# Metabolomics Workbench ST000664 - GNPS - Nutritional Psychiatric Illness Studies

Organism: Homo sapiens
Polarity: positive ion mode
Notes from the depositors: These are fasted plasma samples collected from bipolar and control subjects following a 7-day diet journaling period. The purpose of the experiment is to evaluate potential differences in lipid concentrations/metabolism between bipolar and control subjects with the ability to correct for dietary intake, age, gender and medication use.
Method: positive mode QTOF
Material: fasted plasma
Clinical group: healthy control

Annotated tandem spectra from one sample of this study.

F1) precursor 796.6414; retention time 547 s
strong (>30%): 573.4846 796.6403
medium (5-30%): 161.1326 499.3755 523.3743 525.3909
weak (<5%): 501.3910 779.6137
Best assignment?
Best ion formula, uncertain: C50H86NO6+.
Peaks: 796.6403 C50H86NO6+ (precursor); 573.4846 C37H65O4+; 525.3909 C34H53O4+; 501.3910 C32H53O4+; 499.3755 C32H51O4+; 161.1326 C12H17+

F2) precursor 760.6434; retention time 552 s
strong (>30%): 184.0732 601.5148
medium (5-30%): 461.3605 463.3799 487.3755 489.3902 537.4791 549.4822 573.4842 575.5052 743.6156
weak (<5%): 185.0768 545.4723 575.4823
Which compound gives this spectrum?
triacylglycerol; TG 44:4; C47H82O6; [M+NH4]+. Only the total of carbons and double bonds is known.
Peaks: 743.6156 C47H83O6+ (loss of NH3); 575.5052 C37H67O4+; 573.4842 C37H65O4+; 487.3755 C31H51O4+; 463.3799 C29H51O4+; 461.3605 C29H49O4+

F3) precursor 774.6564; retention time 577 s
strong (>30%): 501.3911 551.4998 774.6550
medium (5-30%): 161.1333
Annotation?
C48H88NO6+; most likely C48H84O6 as [M+NH4]+. No structure assigned. Likely class: Glycerolipids. (p = 0.95).
Structure candidates for C48H84O6 [M+NH4]+, most likely first: CCCCCCCCCCCCCCCC(=O)OCC(COC(=O)CCCCCCCCCCCCCCC)OC(=O)C(C)c1ccc(CC(C)C)cc1 0.30; CCCCCCCCCCCCCCCC(=O)OCC(COC(=O)C(C)c1ccc(CC(C)C)cc1)OC(=O)CCCCCCCCCCCCCCC (in silico) 0.05; not listed 0.65
Peaks: 774.6550 C48H88NO6+ (precursor); 551.4998 C35H67O4+; 501.3911 C32H53O4+; 161.1333 C12H17+

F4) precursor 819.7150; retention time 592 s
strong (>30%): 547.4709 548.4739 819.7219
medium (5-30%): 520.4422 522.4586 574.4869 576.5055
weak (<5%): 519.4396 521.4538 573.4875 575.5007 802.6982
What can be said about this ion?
Best ion formula, uncertain: C50H95N2O6+. This ion alone may not settle the call. (p = 0.53).
Peaks: 819.7219 C50H95N2O6+ (precursor); 802.6982 C50H92NO6+ (loss of NH3); 574.4869 C36H64NO4+

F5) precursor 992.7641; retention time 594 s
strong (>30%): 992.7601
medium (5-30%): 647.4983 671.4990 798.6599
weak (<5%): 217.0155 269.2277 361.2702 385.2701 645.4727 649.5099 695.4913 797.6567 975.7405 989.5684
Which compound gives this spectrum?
Level 4: C65H102NO6+.
Peaks: 992.7601 C65H102NO6+ (precursor); 975.7405 C65H99O6+ (loss of NH3); 797.6567 C58H85O+; 671.4990 C45H67O4+

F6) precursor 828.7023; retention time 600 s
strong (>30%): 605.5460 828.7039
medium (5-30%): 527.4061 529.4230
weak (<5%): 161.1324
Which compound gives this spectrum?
The ion is C50H95NNaO6+. This ion alone may not settle the call. (p = 0.98).
Peaks: 828.7039 C50H95NNaO6+ (precursor); 605.5460 C37H74NaO4+; 529.4230 C32H58NaO4+; 527.4061 C32H56NaO4+; 161.1324 C12H17+

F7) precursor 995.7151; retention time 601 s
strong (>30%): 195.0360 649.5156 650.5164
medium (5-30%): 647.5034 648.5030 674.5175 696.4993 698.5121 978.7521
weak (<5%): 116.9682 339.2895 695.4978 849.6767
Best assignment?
Unassigned.

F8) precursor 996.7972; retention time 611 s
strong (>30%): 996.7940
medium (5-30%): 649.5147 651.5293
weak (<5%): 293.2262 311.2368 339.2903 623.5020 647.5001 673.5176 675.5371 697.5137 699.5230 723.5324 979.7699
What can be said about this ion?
[M+NH4]+ of TG 62:12, C65H102O6 (rule-based lipid annotation).
Peaks: 996.7940 C65H106NO6+ (precursor); 979.7699 C65H103O6+ (loss of NH3); 723.5324 C49H71O4+; 649.5147 C43H69O4+; 647.5001 C43H67O4+; 623.5020 C41H67O4+; 339.2903 C21H39O3+; 311.2368 C22H31O+
